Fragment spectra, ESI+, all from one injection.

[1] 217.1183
> 20 %	74.060 [C3H8NO+],84.081 [C5H10N+],116.071 [C5H10NO2+],129.103 [C6H13N2O+],130.087 [C6H12NO2+],147.113 [C6H15N2O2+]
5–20 %	70.065 [C4H8N+],71.049 [C4H7O+],72.081 [C4H10N+],86.097 [C5H12N+],114.055 [C5H8NO2+],118.086 [C5H12NO2+],130.106,154.123,159.077 [C6H11N2O3+],173.129 [C8H17N2O2+],174.103,181.134,199.145,217.119 [C9H17N2O4+ precursor]
≤ 5 %	56.050 [C3H6N+],85.084,200.129
-> C9H17N2O4+; most likely C9H16N2O4 as [M+H]+. No structure assigned. Confidence 0.97. Elutes at 20 s.

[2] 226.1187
> 20 %	110.071 [C5H8N3+],156.077 [C6H10N3O2+],180.114 [C9H14N3O+],210.149,226.119 [C10H16N3O3+ precursor]
5–20 %	72.081 [C4H10N+],73.029 [C3H5O2+],100.112 [C6H14N+],120.012,168.138,208.108 [C10H14N3O2+],209.165,216.991
≤ 5 %	74.006,84.081 [C5H10N+],89.108 [C4H13N2+],95.060 [C5H7N2+],111.075,118.962,157.080
-> C10H16N3O3+; most likely C10H15N3O3 as [M+H]+. No structure assigned. Confidence 0.93. Elutes at 22 s.

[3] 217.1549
> 20 %	84.081 [C5H10N+],129.103 [C6H13N2O+],130.087 [C6H12NO2+ from *C(CCCCN)C(=O)O],147.113 [C6H15N2O2+ from *NC(CCCCN)C(=O)O],217.155 [C10H21N2O3+ precursor]
5–20 %	70.065 [C4H8N+],71.049 [C4H7O+ from *C(=O)CCC],74.060 [C3H8NO+],112.076 [C6H10NO+],130.106,154.123 [C9H16NO+],181.134 [C10H17N2O+],199.145 [C10H19N2O2+]
≤ 5 %	72.081 [C4H10N+ from *CCCCN],200.129 [C10H18NO3+]
-> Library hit: Lys-C4:0; C10H20N2O3; [M+H]+; C(CC)C(=O)NC(CCCCN)C(=O)O. Elutes at 22 s.

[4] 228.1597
> 20 %	228.160 [C12H22NO3+ precursor]
5–20 %	100.112 [C6H14N+],168.139 [C10H18NO+],210.149 [C12H20NO2+]
≤ 5 %	70.066 [C4H8N+],72.081 [C4H10N+],84.045 [C4H6NO+],84.081 [C5H10N+],84.960,86.097 [C5H12N+],100.076 [C5H10NO+],110.071,113.035,118.087 [C5H12NO2+],142.087 [C7H12NO2+],150.128 [C10H16N+],159.077,169.142,183.113,184.109,187.009,201.019,205.041,207.009,209.165,211.153,212.104,219.029
-> Composition C12H22NO3+; not identified further. Confidence 0.98. Elutes at 22 s.

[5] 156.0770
> 20 %	106.992,110.071 [C5H8N3+],125.003
5–20 %	69.045 [C3H5N2+],81.045 [C4H5N2+],95.060 [C5H7N2+],97.008,111.075,114.055 [C5H8NO2+],156.077 [C6H10N3O2+ precursor]
≤ 5 %	111.044,111.968
-> Composition C6H10N3O2+; not identified further. May be an in-source fragment. Confidence 1.00. Elutes at 25 s.

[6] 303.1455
> 20 %	110.071 [C5H8N3+],184.043
5–20 %	72.081 [C4H10N+],83.061 [C4H7N2+],84.081 [C5H10N+],86.097 [C5H12N+],111.075,118.087 [C5H12NO2+],129.103 [C6H13N2O+],138.056 [C7H8NO2+],141.066 [C6H9N2O2+],143.118 [C7H15N2O+],156.077 [C6H10N3O2+],159.077 [C6H11N2O3+],187.072,285.135 [C15H17N4O2+],303.146 [C15H19N4O3+ precursor]
≤ 5 %	114.092 [C6H12NO+],115.087 [C5H11N2O+],138.067 [C6H8N3O+],151.984
-> C15H19N4O3+; most likely C15H18N4O3 as [M+H]+. No structure assigned. Confidence 0.96. Elutes at 25 s.
Ranked candidates for C15H18N4O3 [M+H]+: Histidinyl-Phenylalanine, NC(Cc1cnc[nH]1)C(=O)NC(Cc1ccccc1)C(=O)O: 0.47; none of these: 0.53

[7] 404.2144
> 20 %	74.060 [C3H8NO+],129.066 [C5H9N2O2+],216.098 [C8H14N3O4+],287.135 [C11H19N4O5+]
5–20 %	56.050 [C3H6N+],69.034 [C4H5O+],70.066 [C4H8N+],72.081 [C4H10N+],84.045 [C4H6NO+],84.081 [C5H10N+],86.097 [C5H12N+],87.055 [C3H7N2O+],113.035 [C4H5N2O2+],118.086 [C5H12NO2+],143.118 [C7H15N2O+],158.093 [C6H12N3O2+],171.077 [C7H11N2O3+],172.072 [C6H10N3O3+],188.103 [C7H14N3O3+],189.124 [C8H17N2O3+],198.088 [C8H12N3O3+],199.072 [C8H11N2O4+],217.102,242.114 [C10H16N3O4+],270.109 [C11H16N3O5+],288.139,341.182 [C15H25N4O5+],387.189 [C16H27N4O7+]
-> C16H30N5O7+; most likely C16H29N5O7 as [M+H]+. No structure assigned. Class: Carboxylic acids and derivatives. Confidence 0.97. Elutes at 28 s.
Ranked candidates for C16H29N5O7 [M+H]+: CC(NC(=O)C(CC(N)=O)NC(=O)C(N)C(C)O)C(=O)NC(C(=O)O)C(C)C (in silico): 0.20; none of these: 0.80

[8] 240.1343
> 20 %	110.071 [C5H8N3+],156.077 [C6H10N3O2+],240.134 [C11H18N3O3+ precursor]
5–20 %	57.070 [C4H9+],89.060,104.983,111.075,120.012,132.978,133.086,157.080,194.129 [C10H16N3O+],222.124 [C11H16N3O2+]
≤ 5 %	95.061 [C5H7N2+],136.076 [C8H10NO+],150.989,193.931,195.124
-> C11H18N3O3+; most likely C11H17N3O3 as [M+H]+. No structure assigned. Confidence 0.95. Elutes at 28 s.
Ranked candidates for C11H17N3O3 [M+H]+: CC(C)CC(=O)NC(Cc1cnc[nH]1)C(=O)O: 0.11; 3-(1H-imidazol-5-yl)-2-(pentanoylamino)propanoic acid, CCCCC(=O)NC(Cc1cnc[nH]1)C(=O)O (in silico): 0.04; none of these: 0.85

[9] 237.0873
> 20 %	94.065 [C6H8N+],121.051,136.076 [C8H10NO+],146.060 [C9H8NO+],150.055 [C8H8NO2+],164.071 [C9H10NO2+],174.055 [C10H8NO2+],192.066 [C10H10NO3+],195.113,202.050 [C11H8NO3+],220.061 [C11H10NO4+]
5–20 %	70.065 [C4H8N+],86.097,89.060,95.069,98.060,99.008 [C4H3O3+],118.065 [C8H8N+],120.045 [C7H6NO+],125.071,137.046,137.079,147.064,167.118,172.097,193.070,213.923,237.087 [C11H13N2O4+ precursor]
-> Level 3: C11H12N2O4 | [M+H]+ | Formylkynurenine or isomer | C(C(=O)c1ccccc1NC=O)C(N)C(=O)O. Elutes at 32 s.

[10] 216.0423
> 20 %	170.037 [C8H9ClNO+],199.016 [C9H8ClO3+]
5–20 %	72.081,116.071,135.068,153.010 [C8H6ClO+],157.005 [C7H6ClO2+],171.040,172.034,181.005 [C9H6ClO2+],216.042 [C9H11ClNO3+ precursor]
≤ 5 %	134.060 [C8H8NO+],159.002
-> [M+H]+ of C9H10ClNO3. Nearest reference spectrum 3-Chlorotyrosine, NC(Cc1ccc(O)c(Cl)c1)C(=O)O; the fit is partial, so an isomer is as likely. Elutes at 32 s.

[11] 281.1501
> 20 %	72.081 [C4H10N+],136.076 [C8H10NO+]
5–20 %	55.055 [C4H7+],137.079,165.055 [C9H9O3+],182.082 [C9H12NO3+],281.150 [C14H21N2O4+ precursor]
≤ 5 %	99.044 [C5H7O2+],120.081 [C8H10N+]
-> Val-Tyr, CC(C)C(N)C(=O)NC(Cc1ccc(O)cc1)C(=O)O or a close isomer (C14H20N2O4, [M+H]+). Class: Carboxylic acids and derivatives. Confidence 0.95. Elutes at 36 s.
Ranked candidates for C14H20N2O4 [M+H]+: Val-Tyr, CC(C)C(N)C(=O)NC(Cc1ccc(O)cc1)C(=O)O: 0.42; none of these: 0.58

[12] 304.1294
> 20 %	110.072 [C5H8N3+],156.077 [C6H10N3O2+],304.129 [C15H18N3O4+ precursor]
5–20 %	86.097 [C5H12N+],90.977,95.060 [C5H7N2+],107.049 [C7H7O+],111.075,123.056 [C6H7N2O+],157.080,258.124 [C14H16N3O2+]
≤ 5 %	132.102,143.118
-> C15H18N3O4+; most likely C15H17N3O4 as [M+H]+. No structure assigned. Confidence 0.80. Elutes at 39 s.
Ranked candidates for C15H17N3O4 [M+H]+: COc1ccc(CC(=O)NC(Cc2cnc[nH]2)C(=O)O)cc1: 0.10; O=C(CCc1ccc(O)cc1)NC(Cc1cnc[nH]1)C(=O)O (in silico): 0.03; none of these: 0.87

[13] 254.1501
> 20 %	110.071 [C5H8N3+],156.077 [C6H10N3O2+],254.150 [C12H20N3O3+ precursor]
5–20 %	81.070 [C6H9+],111.075,157.080,208.145 [C11H18N3O+],236.139 [C12H18N3O2+]
-> 2-(hexanoylamino)-3-(1H-imidazol-5-yl)propanoic acid, CCCCCC(=O)NC(Cc1cnc[nH]1)C(=O)O or a close isomer (C12H19N3O3, [M+H]+). Confidence 0.91. Elutes at 71 s.
Ranked candidates for C12H19N3O3 [M+H]+: 2-(hexanoylamino)-3-(1H-imidazol-5-yl)propanoic acid, CCCCCC(=O)NC(Cc1cnc[nH]1)C(=O)O: 0.37; His-C6:0, CCCCCC(=O)NC(Cc1ncc[nH]1)C(=O)O: 0.04; none of these: 0.59

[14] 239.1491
> 20 %	89.060 [C4H9O2+],133.086 [C6H13O3+]
5–20 %	53.063,57.070 [C4H9+],73.029 [C3H5O2+],84.988,90.977,95.086 [C7H11+],107.071 [C4H11O3+],109.101 [C8H13+],123.081 [C8H11O+],133.102,134.090,139.076 [C8H11O2+],158.155,193.931,195.123 [C8H19O5+],211.940,232.987,239.150 [C10H23O6+ precursor]
≤ 5 %	55.924
-> C10H23O6+; most likely C10H22O6 as [M+H]+. No structure assigned. Confidence 0.97. Elutes at 83 s.
Ranked candidates for C10H22O6 [M+H]+: pentaethylene glycol, OCCOCCOCCOCCOCCO: 0.44; none of these: 0.56

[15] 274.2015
> 20 %	256.191 [C14H26NO3+],274.201 [C14H28NO4+ precursor]
5–20 %	194.191 [C13H24N+],196.170 [C12H22NO+]
≤ 5 %	50.011,90.977,119.934,144.081 [C10H10N+],159.092,175.977,188.085,212.201 [C13H26NO+],214.180 [C12H24NO2+],220.170 [C14H22NO+],224.927,238.181 [C14H24NO2+],257.195,259.109
-> C14H28NO4+; most likely C14H27NO4 as [M+H]+. No structure assigned. Confidence 0.92. Elutes at 85 s.
Ranked candidates for C14H27NO4 [M+H]+: CC1NC(CCCCCC(O)CC(=O)O)CCC1O (in silico): 0.11; none of these: 0.89

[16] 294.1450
> 20 %	86.097 [C5H12N+],101.071 [C4H9N2O+],120.081 [C8H10N+],166.086 [C9H12NO2+]
5–20 %	80.948,81.070 [C6H9+],90.977,91.889,129.067 [C5H9N2O2+],136.076 [C8H10NO+],164.921,165.055 [C9H9O3+],182.082 [C9H12NO3+],277.144
≤ 5 %	147.117 [C11H15+],191.098
-> C14H20N3O4+; most likely C14H19N3O4 as [M+H]+. No structure assigned. Confidence 0.95. Elutes at 92 s.

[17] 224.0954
> 20 %	81.070 [C6H9+],126.022 [C2H8NO3S+]
5–20 %	71.086 [C5H11+],99.081 [C6H11O+],113.964,141.959,155.975,159.969,177.957,200.973
≤ 5 %	93.070 [C7H9+],137.965,165.055
-> C8H18NO4S+; most likely C8H17NO4S as [M+H]+. No structure assigned. Class: Fatty Acyls. Confidence 0.94. Elutes at 118 s.

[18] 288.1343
> 20 %	110.071 [C5H8N3+],156.077 [C6H10N3O2+],288.135 [C15H18N3O3+ precursor]
5–20 %	90.977,105.070 [C8H9+],111.075,242.129 [C14H16N3O+],270.124 [C15H16N3O2+]
-> Composition C15H18N3O3+; not identified further. Confidence 0.99. Elutes at 119 s.

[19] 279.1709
> 20 %	84.081 [C5H10N+],105.070 [C8H9+],129.103 [C6H13N2O+],130.087 [C6H12NO2+],147.113 [C6H15N2O2+],149.023,279.171 [C15H23N2O3+ precursor]
5–20 %	80.948,83.086,86.097,91.890,118.989,120.081,174.987,206.152,216.139 [C14H18NO+],219.058,234.962,261.161 [C15H21N2O2+]
≤ 5 %	57.968
-> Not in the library, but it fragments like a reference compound (NCCCCC(NC(=O)Cc1ccccc1)C(=O)O) offset by +14.0157 = +CH2. Likely C15H22N2O3, observed as [M+H]+. Reads as one more CH2 (methylated form or homolog). Treat the relationship as a lead only. Elutes at 130 s.

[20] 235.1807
> 20 %	86.097 [C5H12N+],235.181 [C14H23N2O+ precursor]
5–20 %	87.044,90.977,113.964,174.149,213.923
≤ 5 %	179.107,211.941
-> C14H23N2O+; most likely C14H22N2O as [M+H]+. No structure assigned. Confidence 0.96. Elutes at 139 s.

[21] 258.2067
> 20 %	240.196 [C14H26NO2+],258.207 [C14H28NO3+ precursor]
5–20 %	222.185 [C14H24NO+],241.199
≤ 5 %	70.065 [C4H8N+]
-> C14H28NO3+; most likely C14H27NO3 as [M+H]+. No structure assigned. Confidence 0.95. Elutes at 153 s.
Ranked candidates for C14H27NO3 [M+H]+: CC1NC(CCCCCCCC(=O)O)CCC1O: 0.21; none of these: 0.79

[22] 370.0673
> 20 %	110.060 [C6H8NO+],126.055,138.055,156.066,170.027,201.048,370.067 [C15H14F2N3O4S+ precursor]
5–20 %	51.906,70.065 [C4H8N+],70.944,86.096,89.060,121.053,133.086,139.063,163.828,171.031,181.041 [C8H6FN2O2+],192.927,209.264,317.390,337.087 [C15H13F2N3O4+•]
-> C15H14F2N3O4S+; most likely C15H13F2N3O4S as [M+H]+. No structure assigned. Class: Benzimidazoles. Confidence 0.96. Elutes at 160 s.
Ranked candidates for C15H13F2N3O4S [M+H]+: COc1c(CS(=O)c2nc3ccc(OC(F)F)cc3[nH]2)[nH]ccc1=O: 0.30; COc1c(CSc2nc3cc(O)c(OC(F)F)cc3[nH]2)[nH]ccc1=O (in silico): 0.03; none of these: 0.67

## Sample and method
Species: Homo sapiens
Instrument: Q Exactive
Preparation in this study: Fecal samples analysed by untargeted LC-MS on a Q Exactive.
Clinical group: inflammatory bowel disease
Material: feces
Title: IBD Stool Samples Metabolomics
